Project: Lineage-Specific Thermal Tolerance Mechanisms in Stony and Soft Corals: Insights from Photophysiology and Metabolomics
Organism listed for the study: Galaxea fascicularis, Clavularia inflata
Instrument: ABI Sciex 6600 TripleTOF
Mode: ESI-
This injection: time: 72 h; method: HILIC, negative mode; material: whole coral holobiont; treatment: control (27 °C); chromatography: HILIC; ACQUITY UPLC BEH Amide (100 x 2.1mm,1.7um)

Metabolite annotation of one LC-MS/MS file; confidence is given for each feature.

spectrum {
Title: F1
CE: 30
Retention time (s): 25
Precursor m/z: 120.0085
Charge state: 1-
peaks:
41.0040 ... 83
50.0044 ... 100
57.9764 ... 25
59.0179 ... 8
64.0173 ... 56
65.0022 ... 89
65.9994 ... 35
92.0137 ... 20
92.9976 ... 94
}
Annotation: Likely formula C6H3NO2 ([M-H]-, ion C6H2NO2-). (p = 0.98).
Candidates for C6H3NO2 [M-H]-, with the chance of each: 4-oxopyran-2-carbonitrile, N#Cc1cc(=O)cco1, p=10%; furan-2-carbonyl cyanide, N#CC(=O)c1ccco1, p=5%; N#Cc1cccc(=O)o1 (in silico), p=4%; N#CC1=CC(=O)CC1=O (in silico), p=4%; other, p=77%

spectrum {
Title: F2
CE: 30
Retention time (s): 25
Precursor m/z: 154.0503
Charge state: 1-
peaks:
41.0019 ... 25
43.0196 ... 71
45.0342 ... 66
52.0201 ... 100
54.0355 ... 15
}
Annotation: Likely formula C7H9NO3 ([M-H]-, ion C7H8NO3-). (p = 0.93)

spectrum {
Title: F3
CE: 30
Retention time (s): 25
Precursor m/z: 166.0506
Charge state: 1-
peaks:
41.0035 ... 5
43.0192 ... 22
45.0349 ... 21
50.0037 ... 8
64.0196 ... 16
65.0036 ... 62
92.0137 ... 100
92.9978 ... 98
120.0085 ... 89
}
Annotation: The ion is C8H8NO3-. (p = 0.99)

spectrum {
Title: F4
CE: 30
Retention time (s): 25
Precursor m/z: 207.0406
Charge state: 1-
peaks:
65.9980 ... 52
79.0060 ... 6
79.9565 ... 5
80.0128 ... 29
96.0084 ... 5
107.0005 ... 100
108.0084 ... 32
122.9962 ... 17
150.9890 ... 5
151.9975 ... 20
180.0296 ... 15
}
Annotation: Likely formula C9H8N2O4 ([M-H]-, ion C9H7N2O4-). (p = 0.74)

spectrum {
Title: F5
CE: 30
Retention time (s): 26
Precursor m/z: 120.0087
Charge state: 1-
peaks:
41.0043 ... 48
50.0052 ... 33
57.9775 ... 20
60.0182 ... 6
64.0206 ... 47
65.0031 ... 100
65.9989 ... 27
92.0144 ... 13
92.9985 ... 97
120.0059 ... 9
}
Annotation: Likely formula C6H3NO2 ([M-H]-, ion C6H2NO2-). (p = 0.98).
Candidates for C6H3NO2 [M-H]-, with the chance of each: 4-oxopyran-2-carbonitrile, N#Cc1cc(=O)cco1, p=10%; furan-2-carbonyl cyanide, N#CC(=O)c1ccco1, p=5%; N#Cc1cccc(=O)o1 (in silico), p=4%; N#CC1=CC(=O)CC1=O (in silico), p=4%; other, p=77%

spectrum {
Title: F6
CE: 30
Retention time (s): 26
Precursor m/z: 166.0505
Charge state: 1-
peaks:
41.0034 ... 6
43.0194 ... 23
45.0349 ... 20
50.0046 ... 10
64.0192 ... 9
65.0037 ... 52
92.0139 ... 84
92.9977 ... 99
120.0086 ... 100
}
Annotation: The ion is C8H8NO3-. (p = 0.99)

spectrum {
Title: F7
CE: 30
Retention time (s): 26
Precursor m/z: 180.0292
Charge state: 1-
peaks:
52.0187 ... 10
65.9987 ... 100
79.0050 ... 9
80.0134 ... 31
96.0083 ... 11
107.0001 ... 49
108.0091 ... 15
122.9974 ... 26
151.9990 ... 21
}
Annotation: Likely formula C8H7NO4 ([M-H]-, ion C8H6NO4-). (p = 0.98)

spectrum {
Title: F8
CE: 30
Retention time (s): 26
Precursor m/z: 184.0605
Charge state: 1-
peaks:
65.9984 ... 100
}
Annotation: The ion is C8H10NO4-. (p = 0.98)

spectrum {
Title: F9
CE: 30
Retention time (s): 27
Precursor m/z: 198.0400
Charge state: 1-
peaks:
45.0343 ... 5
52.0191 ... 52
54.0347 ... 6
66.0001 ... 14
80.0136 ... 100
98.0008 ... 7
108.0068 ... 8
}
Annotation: The ion is C8H8NO5-. (p = 0.97)

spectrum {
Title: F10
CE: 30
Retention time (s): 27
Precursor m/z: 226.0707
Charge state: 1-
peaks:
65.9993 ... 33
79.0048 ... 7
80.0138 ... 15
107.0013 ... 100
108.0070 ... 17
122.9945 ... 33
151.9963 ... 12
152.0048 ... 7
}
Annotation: The ion is C10H12NO5-. Class: Pyrroles. (p = 0.99)

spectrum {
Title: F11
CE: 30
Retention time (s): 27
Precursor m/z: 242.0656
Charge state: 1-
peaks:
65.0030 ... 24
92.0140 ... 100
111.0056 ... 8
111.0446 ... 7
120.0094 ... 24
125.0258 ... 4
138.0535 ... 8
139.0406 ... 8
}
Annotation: Ion formula probably C10H12NO6-. (p = 0.72)

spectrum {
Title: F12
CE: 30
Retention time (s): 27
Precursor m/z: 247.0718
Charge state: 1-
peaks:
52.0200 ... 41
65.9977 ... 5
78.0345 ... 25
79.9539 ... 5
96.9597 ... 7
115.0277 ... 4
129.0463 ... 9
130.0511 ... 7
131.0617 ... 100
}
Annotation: Likely formula C12H12N2O4 ([M-H]-, ion C12H11N2O4-). (p = 0.75)

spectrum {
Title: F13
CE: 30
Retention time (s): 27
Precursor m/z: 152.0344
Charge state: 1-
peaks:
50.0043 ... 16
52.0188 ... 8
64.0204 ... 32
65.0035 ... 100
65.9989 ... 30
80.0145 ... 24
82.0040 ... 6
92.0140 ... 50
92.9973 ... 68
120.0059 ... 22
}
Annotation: The ion is C7H6NO3-. (p = 1.00)

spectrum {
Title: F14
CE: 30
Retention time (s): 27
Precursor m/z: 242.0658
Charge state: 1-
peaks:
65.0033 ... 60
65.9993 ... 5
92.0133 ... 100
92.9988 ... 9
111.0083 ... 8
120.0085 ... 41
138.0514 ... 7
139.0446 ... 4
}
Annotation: Ion formula probably C10H12NO6-. (p = 0.72)

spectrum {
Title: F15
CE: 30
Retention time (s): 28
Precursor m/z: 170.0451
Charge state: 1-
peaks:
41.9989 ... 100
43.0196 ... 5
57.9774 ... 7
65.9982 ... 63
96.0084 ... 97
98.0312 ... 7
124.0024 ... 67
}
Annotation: The ion is C7H8NO4-. (p = 0.99)

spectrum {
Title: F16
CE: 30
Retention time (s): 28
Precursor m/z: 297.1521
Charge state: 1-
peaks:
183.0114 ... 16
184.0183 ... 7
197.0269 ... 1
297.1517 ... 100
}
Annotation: Likely formula C16H26O3S ([M-H]-, ion C16H25O3S-). Class: Benzene and substituted derivatives. (p = 1.00).
Candidates for C16H26O3S [M-H]-, with the chance of each: 4-decan-3-ylbenzenesulfonic acid, CCCCCCCC(CC)c1ccc(S(=O)(=O)O)cc1, p=19%; 4-decan-2-ylbenzenesulfonic acid, CCCCCCCCC(C)c1ccc(S(=O)(=O)O)cc1, p=7%; 4-decylbenzenesulfonic acid, CCCCCCCCCCc1ccc(S(=O)(=O)O)cc1, p=5%; 4-decan-5-ylbenzenesulfonic acid, CCCCCC(CCCC)c1ccc(S(=O)(=O)O)cc1, p=4%; C10-LAS, CCCCCCC(CCC)c1ccc(S(=O)(=O)O)cc1, p=4%; other, p=61%

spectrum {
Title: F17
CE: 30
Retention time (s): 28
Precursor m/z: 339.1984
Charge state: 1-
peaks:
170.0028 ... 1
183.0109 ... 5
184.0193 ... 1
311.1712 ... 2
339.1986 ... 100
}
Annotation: Likely formula C19H32O3S ([M-H]-, ion C19H31O3S-). Class: Benzene and substituted derivatives. (p = 0.93).
Candidates for C19H32O3S [M-H]-, with the chance of each: 4-tridecylbenzenesulfonic acid, CCCCCCCCCCCCCc1ccc(S(=O)(=O)O)cc1, p=50%; 3-tridecylbenzenesulfonic acid, CCCCCCCCCCCCCc1cccc(S(=O)(=O)O)c1, p=6%; other, p=44%

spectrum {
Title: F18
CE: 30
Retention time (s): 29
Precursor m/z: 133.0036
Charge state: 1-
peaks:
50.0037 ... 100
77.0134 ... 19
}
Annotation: Likely formula C6H2N2O2 ([M-H]-, ion C6HN2O2-). (p = 0.96)

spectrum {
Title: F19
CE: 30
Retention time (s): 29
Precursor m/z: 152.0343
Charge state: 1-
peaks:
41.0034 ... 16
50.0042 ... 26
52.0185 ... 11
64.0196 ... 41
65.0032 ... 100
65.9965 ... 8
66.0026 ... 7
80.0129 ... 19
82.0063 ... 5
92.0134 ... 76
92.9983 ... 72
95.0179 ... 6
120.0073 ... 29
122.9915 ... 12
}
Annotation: The ion is C7H6NO3-. (p = 1.00)

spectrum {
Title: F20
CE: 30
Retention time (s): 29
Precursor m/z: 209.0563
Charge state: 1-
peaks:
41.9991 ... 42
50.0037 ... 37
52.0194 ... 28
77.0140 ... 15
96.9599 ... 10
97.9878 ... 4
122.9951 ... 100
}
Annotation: The ion is C9H9N2O4-. Another ion of the same compound would help confirm this. (p = 0.92)

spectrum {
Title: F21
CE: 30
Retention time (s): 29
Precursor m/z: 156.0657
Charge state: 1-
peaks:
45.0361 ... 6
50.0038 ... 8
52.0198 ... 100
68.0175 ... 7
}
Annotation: The ion is C7H10NO3-. (p = 0.99)

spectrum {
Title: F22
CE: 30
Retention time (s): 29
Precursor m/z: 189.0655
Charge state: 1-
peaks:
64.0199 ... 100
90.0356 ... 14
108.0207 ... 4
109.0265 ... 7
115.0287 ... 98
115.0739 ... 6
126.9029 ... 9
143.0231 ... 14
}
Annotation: Ion formula probably C10H9N2O2-. (p = 0.78)
